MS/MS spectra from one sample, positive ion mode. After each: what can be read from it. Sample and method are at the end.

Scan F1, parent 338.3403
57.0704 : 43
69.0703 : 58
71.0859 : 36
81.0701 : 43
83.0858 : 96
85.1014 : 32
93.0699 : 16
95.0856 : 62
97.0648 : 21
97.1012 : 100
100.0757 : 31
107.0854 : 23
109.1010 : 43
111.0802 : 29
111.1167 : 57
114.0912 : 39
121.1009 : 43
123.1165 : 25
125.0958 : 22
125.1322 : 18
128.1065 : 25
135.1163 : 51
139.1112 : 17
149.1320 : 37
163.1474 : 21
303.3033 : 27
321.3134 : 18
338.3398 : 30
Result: The ion is C22H44NO+. Estimated probability 1.00. Observed at 5.7 min.
Fragment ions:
  57.0704 = C4H9+
  69.0703 = C5H9+
  71.0859 = C5H11+
  81.0701 = C6H9+
  83.0858 = C6H11+
  85.1014 = C6H13+
  93.0699 = C7H9+
  95.0856 = C7H11+
  97.0648 = C6H9O+
  97.1012 = C7H13+
  100.0757 = C5H10NO+
  107.0854 = C8H11+
  109.1010 = C8H13+
  111.0802 = C7H11O+
  111.1167 = C8H15+
  114.0912 = C6H12NO+
  125.0958 = C8H13O+
  125.1322 = C9H17+
  128.1065 = C7H14NO+
  135.1163 = C10H15+
  139.1112 = C9H15O+ (loss of C13H29N)
  149.1320 = C11H17+ (loss of C11H27NO)
  163.1474 = C12H19+ (loss of C10H25NO)
  303.3033 = C22H39+ (loss of H2O + NH3)
  321.3134 = C22H41O+ (loss of NH3)
  338.3398 = C22H44NO+ precursor

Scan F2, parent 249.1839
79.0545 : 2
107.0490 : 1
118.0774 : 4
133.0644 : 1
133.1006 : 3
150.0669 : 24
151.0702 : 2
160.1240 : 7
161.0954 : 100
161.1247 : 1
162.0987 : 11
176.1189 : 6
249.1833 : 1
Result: The ion is C16H25O2+. Estimated probability 0.96. Observed at 5.7 min.
Fragment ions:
  150.0669 = C9H10O2+•
  161.0954 = C11H13O+ (loss of C5H12O)
  249.1833 = C16H25O2+ precursor

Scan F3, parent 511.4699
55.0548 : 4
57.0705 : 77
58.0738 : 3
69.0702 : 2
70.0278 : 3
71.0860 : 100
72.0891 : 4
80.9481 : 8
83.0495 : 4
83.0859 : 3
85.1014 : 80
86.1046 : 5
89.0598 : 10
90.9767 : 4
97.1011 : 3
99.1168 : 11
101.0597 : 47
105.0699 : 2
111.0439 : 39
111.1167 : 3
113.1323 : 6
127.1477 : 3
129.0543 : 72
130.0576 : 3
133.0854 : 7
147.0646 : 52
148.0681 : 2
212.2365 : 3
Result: The ion is C32H63O4+. Estimated probability 0.92. Observed at 5.5 min.
Fragment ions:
  57.0705 = C4H9+
  71.0860 = C5H11+
  83.0495 = C5H7O+
  85.1014 = C6H13+
  99.1168 = C7H15+
  101.0597 = C5H9O2+
  111.0439 = C6H7O2+
  113.1323 = C8H17+
  129.0543 = C6H9O3+
  147.0646 = C6H11O4+

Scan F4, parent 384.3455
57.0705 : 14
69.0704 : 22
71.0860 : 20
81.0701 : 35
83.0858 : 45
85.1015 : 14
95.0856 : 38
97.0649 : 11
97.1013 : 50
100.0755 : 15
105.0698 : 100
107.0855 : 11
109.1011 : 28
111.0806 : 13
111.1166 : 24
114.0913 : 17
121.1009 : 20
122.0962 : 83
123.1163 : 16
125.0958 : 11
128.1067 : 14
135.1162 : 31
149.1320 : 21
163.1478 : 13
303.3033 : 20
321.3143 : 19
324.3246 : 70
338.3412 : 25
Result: Ion C23H46NO3+, likely [M+H]+ of C23H45NO3; structure open. Estimated probability 0.83. Observed at 5.6 min.
Fragment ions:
  57.0705 = C4H9+
  69.0704 = C5H9+
  71.0860 = C5H11+
  81.0701 = C6H9+
  83.0858 = C6H11+
  85.1015 = C6H13+
  95.0856 = C7H11+
  97.0649 = C6H9O+
  97.1013 = C7H13+
  100.0755 = C5H10NO+
  105.0698 = C8H9+
  107.0855 = C8H11+
  109.1011 = C8H13+
  111.0806 = C7H11O+
  111.1166 = C8H15+
  114.0913 = C6H12NO+
  122.0962 = C8H12N+
  125.0958 = C8H13O+
  128.1067 = C7H14NO+
  135.1162 = C10H15+
  149.1320 = C11H17+
  163.1478 = C12H19+
  303.3033 = C22H39+ (loss of CH7NO3)
  321.3143 = C22H41O+ (loss of CH5NO2)
  324.3246 = C21H42NO+ (loss of C2H4O2)
  338.3412 = C22H44NO+ (loss of CH2O2)

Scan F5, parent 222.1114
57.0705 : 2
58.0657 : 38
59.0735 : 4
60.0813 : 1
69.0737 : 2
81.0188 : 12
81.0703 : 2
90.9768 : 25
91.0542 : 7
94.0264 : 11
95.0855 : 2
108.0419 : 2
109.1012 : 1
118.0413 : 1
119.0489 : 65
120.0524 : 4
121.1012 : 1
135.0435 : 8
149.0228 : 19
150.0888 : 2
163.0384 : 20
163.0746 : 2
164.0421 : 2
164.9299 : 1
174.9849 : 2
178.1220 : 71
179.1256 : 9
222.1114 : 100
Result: The ion is C12H16NO3+. Estimated probability 1.00. Observed at 5.5 min.
Fragment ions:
  58.0657 = C3H8N+ (loss of C9H8O3)
  91.0542 = C7H7+ (loss of C5H9NO3)
  119.0489 = C8H7O+ (loss of C4H9NO2)
  135.0435 = C8H7O2+ (loss of C4H9NO)
  149.0228 = C8H5O3+ (loss of C4H11N)
  163.0384 = C9H7O3+ (loss of C3H9N)
  178.1220 = C11H16NO+ (loss of CO2)
  222.1114 = C12H16NO3+ precursor
Chance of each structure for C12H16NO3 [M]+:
  C[N+](C)(C)CC(=O)c1ccc(C(=O)O)cc1 (in silico) (0.09)
  C[N+](C)(C)C(C(=O)O)C(=O)c1ccccc1 (in silico) (0.07)
  something else (0.84)

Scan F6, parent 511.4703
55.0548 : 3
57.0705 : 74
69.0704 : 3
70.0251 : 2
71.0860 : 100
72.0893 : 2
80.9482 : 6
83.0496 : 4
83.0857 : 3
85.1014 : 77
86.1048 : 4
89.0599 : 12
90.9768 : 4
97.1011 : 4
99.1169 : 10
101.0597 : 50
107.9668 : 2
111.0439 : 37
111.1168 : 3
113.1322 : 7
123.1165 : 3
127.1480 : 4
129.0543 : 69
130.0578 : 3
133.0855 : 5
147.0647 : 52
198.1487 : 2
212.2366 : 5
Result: The ion is C32H63O4+. Estimated probability 0.98. Observed at 5.7 min.
Fragment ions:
  57.0705 = C4H9+
  71.0860 = C5H11+
  85.1014 = C6H13+
  99.1169 = C7H15+
  101.0597 = C5H9O2+
  111.0439 = C6H7O2+
  113.1322 = C8H17+
  129.0543 = C6H9O3+
  147.0647 = C6H11O4+

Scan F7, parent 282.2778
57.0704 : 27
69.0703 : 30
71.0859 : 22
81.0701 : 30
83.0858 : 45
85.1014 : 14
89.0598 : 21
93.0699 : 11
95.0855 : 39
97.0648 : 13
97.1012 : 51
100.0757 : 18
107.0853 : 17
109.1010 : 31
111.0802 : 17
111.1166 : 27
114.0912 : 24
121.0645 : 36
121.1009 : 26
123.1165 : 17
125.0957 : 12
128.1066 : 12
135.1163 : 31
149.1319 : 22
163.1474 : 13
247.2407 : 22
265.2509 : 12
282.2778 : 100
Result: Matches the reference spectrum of FA 18:1 amide: C18H35NO, ion [M+H]+. Observed at 5.5 min.
Fragment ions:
  57.0704 = C4H9+
  69.0703 = C5H9+
  71.0859 = C5H11+
  81.0701 = C6H9+
  83.0858 = C6H11+ (loss of C12H25NO)
  85.1014 = C6H13+ (loss of C12H23NO)
  93.0699 = C7H9+ (loss of C11H27NO)
  95.0855 = C7H11+ (loss of C11H25NO)
  97.0648 = C6H9O+ (loss of C12H27N)
  97.1012 = C7H13+ (loss of C11H23NO)
  100.0757 = C5H10NO+ (loss of C13H26)
  107.0853 = C8H11+ (loss of C10H25NO)
  109.1010 = C8H13+ (loss of C10H23NO)
  111.0802 = C7H11O+ (loss of C11H25N)
  111.1166 = C8H15+ (loss of C10H21NO)
  114.0912 = C6H12NO+ (loss of C12H24)
  125.0957 = C8H13O+ (loss of C10H23N)
  128.1066 = C7H14NO+ (loss of C11H22)
  135.1163 = C10H15+ (loss of C8H21NO)
  149.1319 = C11H17+ (loss of C7H19NO)
  247.2407 = C18H31+ (loss of H2O + NH3)
  282.2778 = C18H36NO+ precursor

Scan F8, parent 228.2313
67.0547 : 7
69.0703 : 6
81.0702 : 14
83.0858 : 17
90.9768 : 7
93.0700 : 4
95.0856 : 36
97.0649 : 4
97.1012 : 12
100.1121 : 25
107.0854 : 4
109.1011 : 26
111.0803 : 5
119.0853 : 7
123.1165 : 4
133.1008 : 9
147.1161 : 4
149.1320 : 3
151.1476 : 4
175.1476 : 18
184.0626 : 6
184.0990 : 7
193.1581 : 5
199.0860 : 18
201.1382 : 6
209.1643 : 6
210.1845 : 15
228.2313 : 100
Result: Ion C14H30NO+, likely [M+H]+ of C14H29NO; structure open. Estimated probability 0.92. Observed at 5.7 min.
Fragment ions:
  67.0547 = C5H7+ (loss of C9H23NO)
  69.0703 = C5H9+ (loss of C9H21NO)
  81.0702 = C6H9+ (loss of C8H21NO)
  83.0858 = C6H11+ (loss of C8H19NO)
  93.0700 = C7H9+ (loss of C7H21NO)
  95.0856 = C7H11+ (loss of C7H19NO)
  97.0649 = C6H9O+ (loss of C8H21N)
  97.1012 = C7H13+ (loss of C7H17NO)
  100.1121 = C6H14N+ (loss of C8H16O)
  107.0854 = C8H11+ (loss of C6H19NO)
  109.1011 = C8H13+ (loss of C6H17NO)
  111.0803 = C7H11O+ (loss of C7H19N)
  151.1476 = C11H19+ (loss of C3H11NO)
  228.2313 = C14H30NO+ precursor
Chance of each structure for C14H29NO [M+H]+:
  2-aminotetradec-3-en-1-ol, CCCCCCCCCCC=CC(N)CO (0.26)
  something else (0.74)

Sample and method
Organism: Mus musculus
Instrument: Q Exactive Plus
Strain: Neuro-2a
Treatment: imidacloprid
Material: cells
Title: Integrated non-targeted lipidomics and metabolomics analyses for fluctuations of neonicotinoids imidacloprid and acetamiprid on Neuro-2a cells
